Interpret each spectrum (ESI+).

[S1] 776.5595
776.561 1.00 [precursor]
759.636 0.21
759.568 0.02
758.550 0.01
635.540 0.09 [C43H71O3+]
508.281 0.02 [C27H43NO6P+]
392.293 0.16
385.275 0.35 [C25H37O3+]
307.299 0.01
184.073 0.09 [C5H15NO4P+]
Call: The ion is C45H79NO7P+. Class: Glycerophospholipids. Elutes at 434 s.

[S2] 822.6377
822.635 1.00 [precursor]
814.623 0.18
764.605 0.01
763.524 0.01
639.531 0.01
185.076 0.01
184.073 0.19 [C5H15NO4P+]
Call: Lipid: PC O-40:5 (C48H88NO7P, [M+H]+). Sum composition; the individual chains are not resolved. Elutes at 435 s.

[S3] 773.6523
773.652 1.00 [precursor]
763.605 0.79
632.573 0.03 [C37H79NO4P+]
185.076 0.02
184.073 0.48 [C5H15NO4P+]
Call: sphingomyelin; SM 39:1;O2; C44H89N2O6P; [M+H]+. Sum composition; the individual chains are not resolved. Elutes at 458 s.

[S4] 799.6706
799.668 1.00 [precursor]
781.665 0.01
773.652 0.12 [C44H90N2O6P+]
773.589 0.01
763.602 0.05
184.073 0.31 [C5H15NO4P+]
Call: Fragments are those of a sphingomyelin. Mass fits SM 41:2;O2, C46H91N2O6P, as [M+H]+. Elutes at 458 s.

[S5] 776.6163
776.618 1.00 [precursor]
768.588 0.44
764.591 0.49
750.557 0.27
750.520 0.02
708.511 0.06
686.434 0.03
663.453 0.06
627.573 0.16 [C42H75O3+]
607.390 0.02
579.533 0.04 [C37H71O4+]
369.352 0.05 [C27H45+]
184.073 0.30 [C5H15NO4P+]
Call: Level 3: PC 35:0 | C43H86NO8P | [M+H]+. Sum composition; the individual chains are not resolved. Elutes at 463 s.

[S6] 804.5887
804.592 1.00 [precursor]
786.588 0.01
761.550 0.02 [C45H78O7P+]
748.622 0.19
745.478 0.01
663.570 0.06 [C45H75O3+]
621.487 0.01
508.281 0.01 [C27H43NO6P+]
420.323 0.12
385.274 0.20 [C25H37O3+]
335.329 0.01 [C23H43O+]
322.346 0.01
184.073 0.06 [C5H15NO4P+]
Call: The ion is C47H83NO7P+. Class: Glycerophospholipids. Elutes at 468 s.

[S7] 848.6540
848.653 1.00 [precursor]
845.931 0.01
806.634 0.18
790.631 0.18
665.587 0.03
445.119 0.01
371.102 0.01
355.069 0.01
184.073 0.15 [C5H15NO4P+]
Call: Level 3: PC O-42:6 | C50H90NO7P | [M+H]+. Only the total of carbons and double bonds is known. Elutes at 474 s.

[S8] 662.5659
662.573 1.00 [precursor]
645.547 0.61 [C41H73O5+]
627.576 0.03
627.534 0.64 [C41H71O4+]
617.184 0.03
391.314 0.03
365.303 0.14 [C23H41O3+]
363.289 0.37 [C23H39O3+]
339.290 0.68 [C21H39O3+]
337.273 0.40 [C21H37O3+]
313.275 0.04 [C19H37O3+]
289.250 0.07 [C20H33O+]
271.241 0.05 [C20H31+]
265.249 0.03
Call: Likely formula C41H72O5 ([M+NH4]+, ion C41H76NO5+). Class: Glycerolipids. Elutes at 475 s.

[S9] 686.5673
686.572 0.78 [precursor]
669.545 0.16 [C43H73O5+]
662.570 0.29
651.532 0.10 [C43H71O4+]
645.544 0.13 [C41H73O5+]
627.538 0.19 [C41H71O4+]
387.290 0.13 [C25H39O3+]
363.289 0.09 [C23H39O3+]
339.289 1.00 [C21H39O3+]
337.274 0.07 [C21H37O3+]
313.252 0.10 [C22H33O+]
295.240 0.05 [C22H31+]
Call: Ion formula probably C43H76NO5+. Elutes at 475 s.

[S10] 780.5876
780.589 1.00 [precursor]
762.584 0.01 [C45H81NO6P+]
721.479 0.02
686.571 0.04
639.570 0.10 [C43H75O3+]
597.487 0.01
484.281 0.02 [C25H43NO6P+]
420.323 0.15
361.274 0.22 [C23H37O3+]
339.290 0.03 [C21H39O3+]
335.330 0.01 [C23H43O+]
322.346 0.01 [C22H44N+]
203.179 0.01 [C15H23+]
184.073 0.01 [C5H15NO4P+]
Call: The ion is C45H83NO7P+. Class: Glycerophospholipids. Elutes at 476 s.

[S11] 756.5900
756.583 1.00 [precursor]
738.586 0.02
615.572 0.08 [C41H75O3+]
586.540 0.04
586.452 0.02
551.503 0.19 [C35H67O4+]
478.390 0.03 [C29H52NO4+]
460.278 0.02 [C23H43NO6P+]
420.320 0.15 [C22H47NO4P+]
391.285 0.06 [C24H39O4+]
337.272 0.25 [C21H37O3+]
335.333 0.02 [C23H43O+]
313.273 0.15 [C19H37O3+]
184.073 0.06 [C5H15NO4P+]
Call: The ion is C43H83NO7P+. Class: Glycerophospholipids. Elutes at 478 s.

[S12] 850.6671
850.666 1.00 [precursor]
842.660 0.18
810.667 0.01
810.596 0.02
792.646 0.04
784.585 0.01
630.615 0.01 [C42H80NO2+]
184.072 0.15 [C5H15NO4P+]
Call: Lipid: PC O-42:5 (C50H92NO7P, [M+H]+). Elutes at 479 s.

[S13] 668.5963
668.593 1.00 [precursor]
646.610 0.15
646.538 0.07
628.601 0.43
610.592 0.05
598.574 0.03
550.626 0.41
548.499 0.04
477.421 0.03
475.413 0.04
419.351 0.04
280.257 0.03
264.269 0.11 [C18H34N+]
262.252 0.17 [C18H32N+]
Call: Likely formula C42H79NO3 ([M+Na]+, ion C42H79NNaO3+). Class: Sphingolipids. Elutes at 491 s.

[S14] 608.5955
608.598 0.20 [precursor]
590.586 1.00 [C39H76NO2+]
572.575 0.07 [C39H74NO+]
369.356 0.04
268.265 0.07 [C17H34NO+]
264.267 0.08 [C18H34N+]
250.252 0.40 [C17H32N+]
238.253 0.04
236.236 0.09 [C16H30N+]
Call: Likely formula C39H77NO3 ([M+H]+, ion C39H78NO3+). Class: Sphingolipids. Elutes at 498 s.

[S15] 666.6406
666.640 1.00 [precursor]
648.629 0.37 [C42H82NO3+]
631.560 0.05
630.615 0.04 [C42H80NO2+]
608.594 0.04 [C39H78NO3+]
590.585 0.15 [C39H76NO2+]
369.342 0.04
337.275 0.02 [C21H37O3+]
318.301 0.02 [C18H40NO3+]
300.289 0.04 [C18H38NO2+]
282.280 0.05 [C18H36NO+]
264.269 0.04 [C18H34N+]
250.252 0.04 [C17H32N+]
59.062 0.02
Call: The ion is C42H84NO4+. Class: Sphingolipids. Elutes at 499 s.

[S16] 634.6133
634.612 0.25 [precursor]
628.547 0.30
628.479 0.08
616.604 1.00 [C41H78NO2+]
598.589 0.10 [C41H76NO+]
523.476 0.08
467.409 0.09
439.379 0.05
411.345 0.08
383.315 0.09
355.283 0.08
264.267 0.08 [C18H34N+]
262.252 0.30 [C18H32N+]
250.252 0.17 [C17H32N+]
Call: Likely formula C41H79NO3 ([M+H]+, ion C41H80NO3+). Elutes at 502 s.

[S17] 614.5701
614.562 0.12
597.554 0.03
597.448 0.03
579.533 1.00 [C37H71O4+]
341.302 0.22 [C21H41O3+]
327.290 0.15 [C20H39O3+]
313.273 0.17 [C19H37O3+]
Call: DG 34:0, C37H72O5, [M+NH4]+; diacylglycerol by its class-specific fragments. Sum composition; the individual chains are not resolved. Elutes at 508 s.

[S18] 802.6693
802.672 1.00 [precursor]
800.101 0.01
785.625 0.02
706.682 0.30
680.667 0.03
670.614 0.01 [C44H80NO3+]
630.618 0.01 [C42H80NO2+]
184.073 0.20 [C5H15NO4P+]
Call: [M+H]+ of PC O-38:1, C46H92NO7P (rule-based lipid annotation). Elutes at 510 s.

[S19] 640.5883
640.586 0.45 [precursor]
623.560 0.06 [C39H75O5+]
605.550 1.00 [C39H73O4+]
604.601 0.49
586.589 0.04
341.304 0.52 [C21H41O3+]
339.289 0.50 [C21H39O3+]
264.267 0.18 [C18H34N+]
Call: [M+NH4]+ of DG 18:0_18:1, C39H74O5 (rule-based lipid annotation). Elutes at 511 s.

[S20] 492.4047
492.408 0.11 [precursor]
475.291 0.05
429.372 1.00 [C29H49O2+]
429.242 0.16
363.167 0.06
219.134 0.05
205.123 0.05 [C13H17O2+]
201.126 0.05 [C14H17O+]
191.105 0.04 [C12H15O2+]
165.090 0.27 [C10H13O2+]
163.113 0.04
149.098 0.04
102.128 0.62
Call: The ion is C30H54NO4+. Elutes at 513 s.

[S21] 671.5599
666.604 0.56
649.573 0.07
631.565 1.00
630.617 0.55
630.490 0.06
629.529 0.04
612.602 0.08
600.608 0.04
492.405 0.04
429.365 0.06
367.320 0.49
339.291 0.54 [C21H39O3+]
293.289 0.09
264.269 0.16
Call: Ion formula probably C41H76NaO5+. Elutes at 514 s.

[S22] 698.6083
698.609 0.61 [precursor]
671.614 0.34
671.557 0.12
663.571 0.11 [C45H75O3+]
631.563 0.05 [C41H75O4+]
369.352 1.00 [C27H45+]
295.227 0.11 [C18H31O3+]
Call: Likely formula C45H76O4 ([M+NH4]+, ion C45H80NO4+). Class: Steroids and steroid derivatives. Elutes at 514 s.

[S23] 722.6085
722.609 0.45 [precursor]
698.608 0.05
687.570 0.10 [C47H75O3+]
369.352 1.00 [C27H45+]
319.227 0.09 [C20H31O3+]
301.216 0.04
Call: Lipid CE 20:4;O2 (C47H76O4, [M+NH4]+); chains and positions are not fixed. Elutes at 514 s.

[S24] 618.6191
618.618 1.00 [precursor]
616.637 0.02
601.545 0.01
600.605 0.16 [C41H78NO+]
600.450 0.02
588.599 0.03
282.280 0.07 [C18H36NO+]
264.268 0.43 [C18H34N+]
252.268 0.04 [C17H34N+]
250.253 0.08 [C17H32N+]
228.267 0.03 [C15H34N+]
Call: The ion is C41H80NO2+. Class: Sphingolipids. Elutes at 526 s.

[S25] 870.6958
870.693 1.00 [precursor]
812.608 0.01
793.649 0.01
792.682 0.26
792.605 0.04 [C47H85O7P+•]
783.570 0.01
750.643 0.09 [C49H84NO4+]
750.557 0.02
748.622 0.01
310.310 0.01
184.072 0.16 [C5H15NO4P+]
Call: PC 42:2, C50H96NO8P, [M+H]+; phosphatidylcholine by its class-specific fragments. Elutes at 530 s.

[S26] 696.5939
696.590 0.11 [precursor]
679.561 0.08 [C45H75O4+]
369.351 1.00 [C27H45+]
311.220 0.11 [C18H31O4+]
293.210 0.14 [C18H29O3+]
Call: Likely formula C45H74O4 ([M+NH4]+, ion C45H78NO4+). Class: Steroids and steroid derivatives. Elutes at 532 s.

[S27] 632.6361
632.633 1.00 [precursor]
614.619 0.07 [C42H80NO+]
602.619 0.02
529.462 0.15
529.377 0.02
487.448 0.02
370.354 0.02
282.279 0.08 [C18H36NO+]
264.268 0.44 [C18H34N+]
252.268 0.03 [C17H34N+]
235.170 0.02 [C15H23O2+]
Call: The ion is C42H82NO2+. Class: Sphingolipids. Elutes at 539 s.

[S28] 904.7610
904.755 1.00 [precursor]
902.700 0.13
902.315 0.20
887.735 0.09 [C55H99O8+]
887.570 0.06
869.725 0.04 [C55H97O7+]
860.273 0.07
631.492 0.46 [C39H67O6+]
605.476 0.31 [C37H65O6+]
577.518 0.24 [C37H69O4+]
293.210 0.10 [C18H29O3+]
184.072 0.03
88.113 0.05
Call: Ion formula probably C55H102NO8+. Elutes at 543 s.

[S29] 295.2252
295.228 0.42 [precursor]
277.214 1.00 [C18H29O2+]
221.117 0.11
193.116 0.06
179.142 0.43 [C12H19O+]
161.133 0.07 [C12H17+]
151.109 0.12
149.132 0.10 [C11H17+]
135.116 0.11 [C10H15+]
133.100 0.11 [C10H13+]
131.086 0.06 [C10H11+]
81.069 0.04 [C6H9+]
79.057 0.05
67.054 0.05 [C5H7+]
Call: The ion is C18H31O3+. Elutes at 570 s.

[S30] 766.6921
766.692 1.00 [precursor]
750.606 0.09
750.557 0.33
577.523 0.21
551.500 0.04 [C35H67O4+]
549.490 0.07 [C35H65O4+]
532.388 0.03
523.468 0.05 [C33H63O4+]
521.453 0.13 [C33H61O4+]
515.417 0.10
495.432 0.04
493.424 0.33 [C31H57O4+]
467.407 0.21 [C29H55O4+]
329.213 0.08 [C21H29O3+]
Call: The ion is C47H92NO6+. Class: Glycerolipids. Elutes at 593 s.

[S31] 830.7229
830.717 0.31 [precursor]
792.706 1.00 [C49H94NO6+]
766.687 0.04
603.530 0.04 [C39H71O4+]
577.515 0.05 [C37H69O4+]
575.499 0.37 [C37H67O4+]
549.482 0.08
547.470 0.29 [C35H63O4+]
533.453 0.05 [C34H61O4+]
521.454 0.24 [C33H61O4+]
519.439 0.33 [C33H59O4+]
495.440 0.31 [C31H59O4+]
493.423 0.14 [C31H57O4+]
Call: The ion is C52H96NO6+. Class: Glycerolipids. Elutes at 594 s.

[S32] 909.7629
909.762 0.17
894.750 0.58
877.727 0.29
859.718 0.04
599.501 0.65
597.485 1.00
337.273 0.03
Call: The ion is C57H101N2O6+. Another ion of the same compound would help confirm this. Elutes at 594 s.

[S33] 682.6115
682.612 0.92 [precursor]
665.585 0.09 [C45H77O3+]
647.576 0.03
385.346 0.33 [C27H45O+]
369.351 1.00 [C27H45+]
367.336 0.48 [C27H43+]
297.241 0.07 [C18H33O3+]
247.237 0.03
175.148 0.03
161.131 0.05 [C12H17+]
159.116 0.06 [C12H15+]
147.115 0.05
135.119 0.05
Call: Lipid CE 18:2;O (C45H76O3, [M+NH4]+); chains and positions are not fixed. Elutes at 596 s.

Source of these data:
Sample: run type: pooled QC
Project: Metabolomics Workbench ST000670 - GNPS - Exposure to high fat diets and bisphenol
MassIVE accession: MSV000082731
